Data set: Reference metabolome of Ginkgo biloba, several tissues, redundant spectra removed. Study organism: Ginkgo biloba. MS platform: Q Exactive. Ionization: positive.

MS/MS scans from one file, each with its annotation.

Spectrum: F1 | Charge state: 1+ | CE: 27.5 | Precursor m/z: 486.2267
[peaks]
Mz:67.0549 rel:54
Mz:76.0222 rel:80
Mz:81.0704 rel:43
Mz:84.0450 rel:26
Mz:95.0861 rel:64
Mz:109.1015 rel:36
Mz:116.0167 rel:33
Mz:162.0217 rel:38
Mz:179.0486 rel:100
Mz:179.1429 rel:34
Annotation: C22H36N3O7S+; most likely C22H35N3O7S as [M+H]+. No structure assigned. Class: Carboxylic acids and derivatives.
Possible structures for C22H35N3O7S [M+H]+ (probability): CCCCCCCC=CC=CC(=O)NC(CCC(=O)NC(CS)C(=O)NCC(=O)O)C(=O)O (in silico), p=0.11 | CCCCCC=CC=CC(CC=O)SCC(NC(=O)CCC(N)C(=O)O)C(=O)NCC(=O)O (in silico), p=0.03 | not listed, p=0.86
Annotated peaks: m/z 67.0549 C5H7+ | m/z 76.0222 C2H6NS+ | m/z 81.0704 C6H9+ | m/z 84.0450 C4H6NO+ | m/z 95.0861 C7H11+ | m/z 109.1015 C8H13+ | m/z 116.0167 C4H6NOS+ | m/z 162.0217 C5H8NO3S+ | m/z 179.1429 C12H19O+

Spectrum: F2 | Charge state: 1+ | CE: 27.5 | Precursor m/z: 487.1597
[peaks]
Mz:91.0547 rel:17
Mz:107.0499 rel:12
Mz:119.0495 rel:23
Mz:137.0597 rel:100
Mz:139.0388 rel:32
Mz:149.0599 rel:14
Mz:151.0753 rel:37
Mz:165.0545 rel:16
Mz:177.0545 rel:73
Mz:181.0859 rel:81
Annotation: The ion is C25H27O10+.
Annotated peaks: m/z 91.0547 C7H7+ | m/z 107.0499 C7H7O+ | m/z 119.0495 C8H7O+ | m/z 137.0597 C8H9O2+ | m/z 139.0388 C7H7O3+ | m/z 149.0599 C9H9O2+ | m/z 151.0753 C9H11O2+ | m/z 165.0545 C9H9O3+ | m/z 177.0545 C10H9O3+ | m/z 181.0859 C10H13O3+

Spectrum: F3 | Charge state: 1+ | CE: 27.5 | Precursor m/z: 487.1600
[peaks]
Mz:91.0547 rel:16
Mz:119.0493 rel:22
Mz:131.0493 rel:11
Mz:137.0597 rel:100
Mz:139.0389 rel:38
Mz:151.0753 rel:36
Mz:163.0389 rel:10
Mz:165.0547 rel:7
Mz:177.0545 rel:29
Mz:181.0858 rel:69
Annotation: The ion is C25H27O10+.
Annotated peaks: m/z 91.0547 C7H7+ | m/z 119.0493 C8H7O+ | m/z 131.0493 C9H7O+ | m/z 137.0597 C8H9O2+ | m/z 139.0389 C7H7O3+ | m/z 151.0753 C9H11O2+ | m/z 163.0389 C9H7O3+ | m/z 165.0547 C9H9O3+ | m/z 177.0545 C10H9O3+ | m/z 181.0858 C10H13O3+

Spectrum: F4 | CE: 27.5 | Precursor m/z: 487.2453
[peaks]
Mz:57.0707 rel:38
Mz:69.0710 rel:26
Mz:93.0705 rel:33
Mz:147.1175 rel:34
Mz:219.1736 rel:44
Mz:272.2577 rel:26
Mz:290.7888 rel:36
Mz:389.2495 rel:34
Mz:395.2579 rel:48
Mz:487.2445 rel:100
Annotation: No confident match or formula.

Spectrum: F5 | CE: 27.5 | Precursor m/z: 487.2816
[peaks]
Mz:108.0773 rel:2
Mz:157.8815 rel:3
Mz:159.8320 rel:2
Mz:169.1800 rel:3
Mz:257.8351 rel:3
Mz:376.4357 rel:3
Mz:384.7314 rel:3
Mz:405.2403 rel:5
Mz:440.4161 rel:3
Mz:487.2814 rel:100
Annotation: Not annotated.

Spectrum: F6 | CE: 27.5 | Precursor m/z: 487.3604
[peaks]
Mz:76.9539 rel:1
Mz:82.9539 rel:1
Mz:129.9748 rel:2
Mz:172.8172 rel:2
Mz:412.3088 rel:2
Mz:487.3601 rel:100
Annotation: Unknown.

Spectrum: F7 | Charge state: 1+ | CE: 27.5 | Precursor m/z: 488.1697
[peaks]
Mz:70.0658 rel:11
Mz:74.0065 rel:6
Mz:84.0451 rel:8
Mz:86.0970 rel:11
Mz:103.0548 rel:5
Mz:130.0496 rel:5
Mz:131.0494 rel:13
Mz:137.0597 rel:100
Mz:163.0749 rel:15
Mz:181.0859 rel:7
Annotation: C20H30N3O9S+; most likely C20H29N3O9S as [M+H]+. No structure assigned. Class: Carboxylic acids and derivatives.
Possible structures for C20H29N3O9S [M+H]+ (probability): COc1cc(CC(CO)SCC(NC(=O)CCC(N)C(=O)O)C(=O)NCC(=O)O)ccc1O, p=0.49 | not listed, p=0.51
Annotated peaks: m/z 70.0658 C4H8N+ | m/z 74.0065 C2H4NS+ | m/z 84.0451 C4H6NO+ | m/z 86.0970 C5H12N+ | m/z 103.0548 C8H7+ | m/z 130.0496 C5H8NO3+ | m/z 131.0494 C9H7O+ | m/z 137.0597 C8H9O2+ | m/z 163.0749 C10H11O2+ | m/z 181.0859 C10H13O3+

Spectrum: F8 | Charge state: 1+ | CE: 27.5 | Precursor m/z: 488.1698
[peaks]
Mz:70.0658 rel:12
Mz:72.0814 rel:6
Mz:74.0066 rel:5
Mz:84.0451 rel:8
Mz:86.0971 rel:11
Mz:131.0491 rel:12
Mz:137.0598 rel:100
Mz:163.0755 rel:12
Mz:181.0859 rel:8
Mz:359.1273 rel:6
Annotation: C20H30N3O9S+; most likely C20H29N3O9S as [M+H]+. No structure assigned. Class: Carboxylic acids and derivatives.
Possible structures for C20H29N3O9S [M+H]+ (probability): COc1cc(CC(CO)SCC(NC(=O)CCC(N)C(=O)O)C(=O)NCC(=O)O)ccc1O, p=0.49 | not listed, p=0.51
Annotated peaks: m/z 70.0658 C4H8N+ | m/z 72.0814 C4H10N+ | m/z 74.0066 C2H4NS+ | m/z 84.0451 C4H6NO+ | m/z 86.0971 C5H12N+ | m/z 131.0491 C9H7O+ | m/z 137.0598 C8H9O2+ | m/z 163.0755 C10H11O2+ | m/z 181.0859 C10H13O3+ | m/z 359.1273 C15H23N2O6S+

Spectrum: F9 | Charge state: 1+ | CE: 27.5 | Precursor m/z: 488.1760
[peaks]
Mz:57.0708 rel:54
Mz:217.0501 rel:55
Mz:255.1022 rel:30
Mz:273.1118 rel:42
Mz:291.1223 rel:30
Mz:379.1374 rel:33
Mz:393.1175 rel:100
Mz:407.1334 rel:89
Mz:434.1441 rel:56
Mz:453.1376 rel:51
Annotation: The ion is C21H30NO12+.
Annotated peaks: m/z 57.0708 C4H9+ | m/z 217.0501 C12H9O4+ | m/z 255.1022 C16H15O3+ | m/z 273.1118 C16H17O4+ | m/z 291.1223 C16H19O5+ | m/z 393.1175 C19H21O9+ | m/z 407.1334 C20H23O9+ | m/z 434.1441 C21H24NO9+

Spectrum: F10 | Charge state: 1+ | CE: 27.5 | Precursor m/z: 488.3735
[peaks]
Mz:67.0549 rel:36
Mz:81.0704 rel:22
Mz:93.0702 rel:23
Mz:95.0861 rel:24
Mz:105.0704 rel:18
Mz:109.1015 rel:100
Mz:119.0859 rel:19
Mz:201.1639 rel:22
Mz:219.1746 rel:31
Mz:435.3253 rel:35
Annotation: C30H50NO4+; most likely C30H46O4 as [M+NH4]+. No structure assigned.
Annotated peaks: m/z 67.0549 C5H7+ | m/z 81.0704 C6H9+ | m/z 93.0702 C7H9+ | m/z 95.0861 C7H11+ | m/z 105.0704 C8H9+ | m/z 109.1015 C8H13+ | m/z 119.0859 C9H11+ | m/z 201.1639 C15H21+ | m/z 219.1746 C15H23O+ | m/z 435.3253 C30H43O2+

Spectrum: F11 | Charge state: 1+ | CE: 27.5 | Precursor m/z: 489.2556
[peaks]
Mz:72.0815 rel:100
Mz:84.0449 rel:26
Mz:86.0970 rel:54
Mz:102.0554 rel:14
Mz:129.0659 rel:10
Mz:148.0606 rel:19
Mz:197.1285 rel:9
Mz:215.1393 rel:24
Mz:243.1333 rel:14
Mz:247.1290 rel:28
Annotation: C21H37N4O9+; most likely C21H36N4O9 as [M+H]+. No structure assigned.
Annotated peaks: m/z 72.0815 C4H10N+ | m/z 84.0449 C4H6NO+ | m/z 86.0970 C5H12N+ | m/z 102.0554 C4H8NO2+ | m/z 129.0659 C5H9N2O2+ | m/z 148.0606 C5H10NO4+ | m/z 197.1285 C10H17N2O2+ | m/z 215.1393 C10H19N2O3+ | m/z 243.1333 C11H19N2O4+ | m/z 247.1290 C10H19N2O5+

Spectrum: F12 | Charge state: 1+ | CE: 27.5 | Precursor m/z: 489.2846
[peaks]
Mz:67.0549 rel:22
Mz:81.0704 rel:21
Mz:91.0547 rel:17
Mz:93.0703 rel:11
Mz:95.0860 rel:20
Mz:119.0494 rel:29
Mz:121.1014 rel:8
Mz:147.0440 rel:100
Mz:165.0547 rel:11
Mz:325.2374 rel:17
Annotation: The ion is C28H41O7+.
Annotated peaks: m/z 67.0549 C5H7+ | m/z 81.0704 C6H9+ | m/z 91.0547 C7H7+ | m/z 93.0703 C7H9+ | m/z 95.0860 C7H11+ | m/z 119.0494 C8H7O+ | m/z 121.1014 C9H13+ | m/z 147.0440 C9H7O2+ | m/z 165.0547 C9H9O3+ | m/z 325.2374 C19H33O4+
